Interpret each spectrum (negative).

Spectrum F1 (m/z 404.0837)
57.0135 7
59.0139 56 [C2H3O2-]
61.9884 93
69.9350 18
71.0138 17 [C3H3O2-]
87.0089 6 [C3H3O3-]
89.0245 17 [C3H5O3-]
101.0242 7 [C4H5O3-]
133.0293 17 [C8H5O2-]
135.0454 13 [C8H7O2-]
161.0246 100 [C9H5O3-]
162.0285 7
179.0348 24 [C9H7O4-]
341.0874 36
Assignment: Tentative composition C15H18NO12-. Estimated probability 0.63. Collision energy 27.5.

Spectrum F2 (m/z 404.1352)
226.0513 4
227.0588 5
242.0825 100 [C14H12NO3-]
243.0857 8
Assignment: Ion C20H22NO8-, likely [M-H]- of C20H23NO8; structure open. Estimated probability 0.96. Collision energy 27.5.

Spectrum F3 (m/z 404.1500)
59.0139 42 [C2H3O2-]
71.0138 21 [C3H3O2-]
74.0248 27 [C2H4NO2-]
89.0245 18 [C3H5O3-]
99.0564 27 [C4H7N2O-]
128.0356 63 [C5H6NO3-]
143.0464 84 [C5H7N2O3-]
160.0074 32 [C5H6NO3S-]
179.0457 14 [C8H7N2O3-]
210.0885 12 [C9H12N3O3-]
243.1602 13 [C13H23O4-]
254.0783 24 [C10H12N3O5-]
272.0894 36 [C10H14N3O6-]
306.0769 100 [C10H16N3O6S-]
Assignment: Ion C16H26N3O7S-, likely [M-H]- of C16H27N3O7S; structure open. Class: Carboxylic acids and derivatives. Estimated probability 0.97. Collision energy 27.5.
Possible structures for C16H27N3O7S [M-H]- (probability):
  CCCC(CC=O)SCC(NC(=O)CCC(N)C(=O)O)C(=O)NCC(=O)O: 0.20
  other: 0.80

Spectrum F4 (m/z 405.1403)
59.0138 100 [C2H3O2-]
71.0139 42 [C3H3O2-]
89.0245 40 [C3H5O3-]
101.0246 32 [C4H5O3-]
153.0194 26 [C7H5O4-]
165.0195 27 [C8H5O4-]
167.0351 24 [C8H7O4-]
177.0194 67 [C9H5O4-]
183.0663 27 [C9H11O4-]
192.0431 56 [C10H8O4-•]
207.0664 54 [C11H11O4-]
225.0771 53 [C11H13O5-]
243.0874 46 [C11H15O6-]
405.1392 28 [C17H25O11- precursor]
Assignment: The ion is C17H25O11-. Estimated probability 1.00. Collision energy 27.5.

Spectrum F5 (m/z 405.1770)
59.0139 100 [C2H3O2-]
71.0139 6 [C3H3O2-]
89.0245 5 [C3H5O3-]
113.0246 4
139.1133 5 [C9H15O-]
145.0297 4
182.0613 4
183.1028 49 [C10H15O3-]
196.0406 4
229.0866 5
255.0526 5
Assignment: The ion is C18H29O10-. Estimated probability 0.99. Collision energy 27.5.

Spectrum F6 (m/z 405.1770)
59.0138 56 [C2H3O2-]
71.0139 17 [C3H3O2-]
73.0295 6 [C3H5O2-]
89.0245 16 [C3H5O3-]
101.0245 7 [C4H5O3-]
113.0247 6 [C5H5O3-]
119.0352 5 [C4H7O4-]
163.1129 5 [C11H15O-]
181.1236 25 [C11H17O2-]
201.1137 6
225.1134 100 [C12H17O4-]
226.1168 6
231.1238 5
405.1767 23 [C18H29O10- precursor]
Assignment: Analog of 12:4+3O fatty acyl hexoside (O=C(O)CC1CCC(=O)C1CC=CCCOC1OC(CO)C(O)C(O)C1O); mass difference +18.0106, +H2O. Ion formula C18H29O10-. Reads as water added: a hydrated form, or a less dehydrated ion of the same compound. The link is tentative. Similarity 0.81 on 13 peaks. Collision energy 27.5.

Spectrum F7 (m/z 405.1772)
59.0139 100 [C2H3O2-]
71.0139 8 [C3H3O2-]
89.0246 8 [C3H5O3-]
101.0246 7 [C4H5O3-]
113.0246 4 [C5H5O3-]
119.0354 3
181.1237 3
183.1029 51 [C10H15O3-]
225.1139 4
243.1242 8 [C12H19O5-]
311.1046 4
Assignment: The ion is C18H29O10-. Estimated probability 0.99. Collision energy 27.5.

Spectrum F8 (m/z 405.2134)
59.0139 100 [C2H3O2-]
71.0139 67 [C3H3O2-]
73.0295 10 [C3H5O2-]
85.0296 16 [C4H5O2-]
87.0088 12 [C3H3O3-]
89.0245 50 [C3H5O3-]
101.0246 36 [C4H5O3-]
113.0246 23 [C5H5O3-]
115.0039 26 [C4H3O4-]
119.0352 20 [C4H7O4-]
161.0456 14 [C6H9O5-]
175.0250 72 [C6H7O6-]
243.1604 74 [C13H23O4-]
405.2160 27 [C19H33O9- precursor]
Assignment: Ion C19H33O9-, likely [M-H]- of C19H34O9; structure open. Estimated probability 0.91. Collision energy 27.5.

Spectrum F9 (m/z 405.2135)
59.0139 100 [C2H3O2-]
71.0139 63 [C3H3O2-]
85.0296 15 [C4H5O2-]
89.0245 58 [C3H5O3-]
101.0246 32 [C4H5O3-]
113.0247 24 [C5H5O3-]
119.0352 25 [C4H7O4-]
161.0458 13 [C6H9O5-]
165.0922 9 [C10H13O2-]
167.1079 16 [C10H15O2-]
179.0563 9 [C6H11O6-]
225.1498 13 [C13H21O3-]
243.1604 69 [C13H23O4-]
405.2141 26 [C19H33O9- precursor]
Assignment: Ion C19H33O9-, likely [M-H]- of C19H34O9; structure open. Estimated probability 0.93. Collision energy 27.5.

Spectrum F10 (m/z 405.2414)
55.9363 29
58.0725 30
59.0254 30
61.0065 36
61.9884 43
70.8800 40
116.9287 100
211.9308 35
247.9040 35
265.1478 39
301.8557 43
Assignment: Unknown. Collision energy 27.5.

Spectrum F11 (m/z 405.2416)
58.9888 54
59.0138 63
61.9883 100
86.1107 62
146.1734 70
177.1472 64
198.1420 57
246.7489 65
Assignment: Unassigned. Collision energy 27.5.

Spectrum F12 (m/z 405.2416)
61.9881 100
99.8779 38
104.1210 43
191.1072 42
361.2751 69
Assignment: No confident match or formula. Collision energy 27.5.

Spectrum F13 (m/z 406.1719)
59.0138 9 [C2H3O2-]
61.9883 100
71.0139 3
Assignment: Formula only (level 4): ion C17H28NO10-; adduct uncertain. Collision energy 27.5.

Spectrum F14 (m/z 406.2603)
59.0138 4 [C2H3O2-]
84.0457 8 [C4H6NO-]
100.0770 5 [C5H10NO-]
102.0562 79 [C4H8NO2-]
128.0356 100 [C5H6NO3-]
146.0460 11 [C5H8NO4-]
277.2177 48 [C18H29O2-]
278.2197 6
362.2715 14 [C22H36NO3-]
388.2515 12 [C23H34NO4-]
406.2604 86 [C23H36NO5- precursor]
Assignment: The ion is C23H36NO5-. Class: Carboxylic acids and derivatives. Estimated probability 1.00. Collision energy 27.5.

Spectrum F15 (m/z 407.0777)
109.0297 5 [C6H5O2-]
123.0455 5 [C7H7O2-]
213.0561 6 [C13H9O3-]
227.0351 18 [C13H7O4-]
228.0427 9 [C13H8O4-•]
243.0300 15 [C13H7O5-]
255.0301 69
256.0373 23 [C14H8O5-•]
257.0455 13 [C14H9O5-]
269.0458 8 [C15H9O5-]
283.0249 9
285.0408 14 [C15H9O6-]
297.0411 6 [C16H9O6-]
407.0777 100 [C22H15O8- precursor]
Assignment: Ion C22H15O8-, likely [M-H]- of C22H16O8; structure open. Class: Flavonoids. Estimated probability 0.99. Collision energy 27.5.

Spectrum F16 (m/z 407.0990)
59.0139 16 [C2H3O2-]
87.0088 13 [C3H3O3-]
97.0660 7 [C6H9O-]
103.0040 5 [C3H3O4-]
105.0348 5 [C7H5O-]
112.9883 14 [C4HO4-]
133.0297 41 [C8H5O2-]
134.0377 95 [C8H6O2-•]
137.0247 6 [C7H5O3-]
177.0195 26 [C9H5O4-]
178.0273 36 [C9H6O4-•]
179.0335 5
275.0930 100 [C15H15O5-]
276.0956 6
Assignment: Ion C19H19O10-, likely [M-H]- of C19H20O10; structure open. Estimated probability 0.97. Collision energy 27.5.

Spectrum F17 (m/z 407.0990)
59.0138 16 [C2H3O2-]
87.0089 12 [C3H3O3-]
89.0398 10 [C7H5-]
103.0039 4 [C3H3O4-]
112.9882 15 [C4HO4-]
117.0348 41 [C8H5O-]
133.0298 7 [C8H5O2-]
134.0376 30 [C8H6O2-•]
135.0455 29 [C8H7O2-]
162.0326 14 [C9H6O3-•]
177.0195 7 [C9H5O4-]
178.0274 17 [C9H6O4-•]
275.0928 100 [C15H15O5-]
276.0959 8
Assignment: Ion C19H19O10-, likely [M-H]- of C19H20O10; structure open. Estimated probability 0.97. Collision energy 27.5.

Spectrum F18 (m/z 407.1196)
57.0345 10 [C3H5O-]
59.0139 11 [C2H3O2-]
69.0347 8 [C4H5O-]
70.0298 5
71.0139 4
85.0295 7 [C4H5O2-]
87.0453 16 [C4H7O2-]
113.0248 16 [C5H5O3-]
113.0358 15
114.0198 13
130.0876 4
131.0352 100 [C5H7O4-]
131.0462 41
293.0881 7 [C11H17O9-]
Assignment: The ion is C16H23O12-. Estimated probability 0.93. Collision energy 27.5.

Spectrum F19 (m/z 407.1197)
59.0139 68 [C2H3O2-]
69.0347 14 [C4H5O-]
71.0139 33 [C3H3O2-]
85.0296 9 [C4H5O2-]
87.0088 8
87.0452 4
89.0246 35 [C3H5O3-]
101.0245 23 [C4H5O3-]
113.0246 39 [C5H5O3-]
119.0351 17 [C4H7O4-]
131.0351 16 [C5H7O4-]
293.0881 100 [C11H17O9-]
294.0908 6
407.1189 5 [C16H23O12- precursor]
Assignment: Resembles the [M+HCOO]- spectrum of a known compound (Cc1occc(=O)c1OC1OC(COC2OCC(O)(CO)C2O)C(O)C(O)C1O, m/z 465.1250); the precursor differs by -C2H2O2. Likely C15H22O10, observed as [M+HCOO]-. The link is tentative. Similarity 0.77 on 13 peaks. Collision energy 27.5.

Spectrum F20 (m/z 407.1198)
57.0345 14 [C3H5O-]
59.0138 9 [C2H3O2-]
69.0346 6 [C4H5O-]
71.0139 5 [C3H3O2-]
85.0296 8 [C4H5O2-]
87.0453 12 [C4H7O2-]
89.0247 4
113.0246 14 [C5H5O3-]
130.0875 24
131.0352 100 [C5H7O4-]
131.0910 9
293.0886 9 [C11H17O9-]
Assignment: The ion is C16H23O12-. Estimated probability 0.93. Collision energy 27.5.

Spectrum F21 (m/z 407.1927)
59.0138 100 [C2H3O2-]
71.0138 10 [C3H3O2-]
101.0245 6 [C4H5O3-]
121.0295 15 [C7H5O2-]
133.0301 7 [C8H5O2-]
134.0377 9
149.0092 9 [C4H5O6-]
165.0193 7 [C8H5O4-]
185.1184 51 [C10H17O3-]
195.0666 6 [C10H11O4-]
227.1298 7 [C12H19O4-]
231.1025 12
275.0926 23 [C15H15O5-]
407.1923 15 [C18H31O10- precursor]
Assignment: Tentative composition C18H31O10-. Estimated probability 0.69. Collision energy 27.5.

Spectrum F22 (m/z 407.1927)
59.0139 100 [C2H3O2-]
71.0139 25 [C3H3O2-]
87.0089 12 [C3H3O3-]
89.0246 12 [C3H5O3-]
101.0246 14 [C4H5O3-]
113.0247 12 [C5H5O3-]
115.0039 21 [C4H3O4-]
115.0767 15 [C6H11O2-]
119.0505 9 [C8H7O-]
161.0457 15 [C6H9O5-]
175.0250 59 [C6H7O6-]
185.0222 14
185.1185 10 [C10H17O3-]
293.0887 9 [C11H17O9-]
Assignment: The ion is C18H31O10-. Estimated probability 1.00. Collision energy 27.5.

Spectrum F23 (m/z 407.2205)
70.0225 4
78.9591 100 [O3P-]
96.9697 10 [H2O4P-]
152.9960 88 [C3H6O5P-]
171.0065 63 [C3H8O6P-]
325.1852 4
407.2205 3 [C19H36O7P- precursor]
Assignment: [M-H]- of LPA 16:1, C19H37O7P. Estimated probability 0.97. Collision energy 27.5.

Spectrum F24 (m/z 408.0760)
57.0345 14 [C3H5O-]
59.0138 3
125.0246 100 [C6H5O3-]
126.0283 3
149.0246 3
150.0325 10 [C8H6O3-•]
161.0246 24 [C9H5O3-]
164.0114 5
165.0559 14 [C9H9O3-]
195.0665 5 [C10H11O4-]
256.0339 5
287.0564 8 [C15H11O6-]
408.0814 12
Assignment: Ion C18H18NO8S-, likely [M-H]- of C18H19NO8S; structure open. Estimated probability 0.93. Collision energy 27.5.

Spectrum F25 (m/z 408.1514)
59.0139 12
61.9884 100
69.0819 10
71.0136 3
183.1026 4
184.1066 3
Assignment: Unassigned. Collision energy 27.5.

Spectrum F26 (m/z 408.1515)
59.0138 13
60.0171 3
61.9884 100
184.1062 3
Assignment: Unassigned. Collision energy 27.5.

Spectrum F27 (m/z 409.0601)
57.0345 11 [C3H5O-]
59.0138 10 [C2H3O2-]
120.9966 21 [C3H5O3S-]
125.0245 100 [C6H5O3-]
126.0278 3
161.0246 25 [C9H5O3-]
164.0115 5
165.0195 3
287.0564 9 [C15H11O6-]
321.0441 16 [C15H13O6S-]
Assignment: Best formula C18H18O9S as [M-H]-; not identified further. Collision energy 27.5.

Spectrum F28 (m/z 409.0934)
109.0296 5 [C6H5O2-]
121.0300 5 [C7H5O2-]
133.0298 41 [C8H5O2-]
134.0377 54 [C8H6O2-•]
135.0455 91 [C8H7O2-]
137.0247 22 [C7H5O3-]
139.0402 8 [C7H7O3-]
161.0247 7 [C9H5O3-]
178.0275 31 [C9H6O4-•]
179.0353 100 [C9H7O4-]
180.0387 5
229.0513 10 [C13H9O4-]
269.0817 6 [C16H13O4-]
315.1606 6
Assignment: Ion C22H17O8-, likely [M-H]- of C22H18O8; structure open. Estimated probability 0.86. Collision energy 27.5.
Possible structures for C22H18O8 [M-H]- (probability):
  O=C(C=Cc1ccc(O)c(O)c1)OCC#CCOC(=O)C=Cc1ccc(O)c(O)c1: 0.44
  other: 0.56

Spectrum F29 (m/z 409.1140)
59.0138 13 [C2H3O2-]
71.0139 7 [C3H3O2-]
89.0245 9 [C3H5O3-]
101.0244 4 [C4H5O3-]
119.0351 4
133.0297 100 [C8H5O2-]
134.0330 4
151.0402 21 [C8H7O3-]
203.0713 4
247.0613 10 [C13H11O5-]
Assignment: Tentative composition C19H21O10-. Estimated probability 0.79. Collision energy 27.5.

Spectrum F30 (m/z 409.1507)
59.0138 28 [C2H3O2-]
71.0138 14 [C3H3O2-]
89.0245 20 [C3H5O3-]
101.0245 10 [C4H5O3-]
122.0377 9
149.0247 36 [C8H5O3-]
149.0452 11 [C5H9O5-]
150.0325 64 [C8H6O3-•]
164.0484 9
165.0559 100 [C9H9O3-]
195.0664 21 [C10H11O4-]
286.0848 8
301.1086 14 [C17H17O5-]
361.1295 40 [C19H21O7-]
Assignment: Ion C20H25O9-, likely [M-H]- of C20H26O9; structure open. Estimated probability 0.98. Collision energy 27.5.
Possible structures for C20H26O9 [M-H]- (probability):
  COc1cc(C(O)C(CO)Oc2ccc(C(O)C(O)CO)cc2OC)ccc1O: 0.49
  other: 0.51

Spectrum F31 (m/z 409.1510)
59.0139 5 [C2H3O2-]
93.0347 11 [C6H5O-]
95.0139 9 [C5H3O2-]
108.0219 5 [C6H4O2-•]
121.0297 17 [C7H5O2-]
123.0092 5
136.0168 6 [C7H4O3-•]
203.1076 10 [C13H15O2-]
289.1450 10 [C17H21O4-]
305.1397 19 [C17H21O5-]
333.1349 22 [C18H21O6-]
337.1660 8 [C18H25O6-]
365.1604 9 [C19H25O7-]
409.1506 100 [C20H25O9- precursor]
Assignment: Ion C20H25O9-, likely [M-H]- of C20H26O9; structure open. Estimated probability 0.98. Collision energy 27.5.

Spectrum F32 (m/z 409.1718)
59.0138 100 [C2H3O2-]
71.0138 65 [C3H3O2-]
73.0295 14 [C3H5O2-]
85.0296 7 [C4H5O2-]
87.0088 7 [C3H3O3-]
89.0245 99 [C3H5O3-]
101.0245 38 [C4H5O3-]
113.0246 10 [C5H5O3-]
125.0247 6 [C6H5O3-]
131.0350 36 [C5H7O4-]
149.0456 60 [C5H9O5-]
150.0323 15 [C8H6O3-•]
165.0558 22 [C9H9O3-]
191.0563 15 [C7H11O6-]
Assignment: The ion is C17H29O11-. Estimated probability 1.00. Collision energy 27.5.

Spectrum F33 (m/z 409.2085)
59.0139 79 [C2H3O2-]
71.0139 29 [C3H3O2-]
73.0295 8 [C3H5O2-]
85.0296 11 [C4H5O2-]
89.0246 24 [C3H5O3-]
101.0246 20 [C4H5O3-]
101.0609 22 [C5H9O2-]
113.0246 9 [C5H5O3-]
119.0350 8 [C4H7O4-]
125.0245 5 [C6H5O3-]
161.0455 4 [C6H9O5-]
229.1447 25 [C12H21O4-]
349.1875 6 [C16H29O8-]
409.2073 100 [C18H33O10- precursor]
Assignment: The ion is C18H33O10-. Estimated probability 0.99. Collision energy 27.5.

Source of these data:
Source given for the study: Clematis chinensis
Acquired on: Q Exactive
Title: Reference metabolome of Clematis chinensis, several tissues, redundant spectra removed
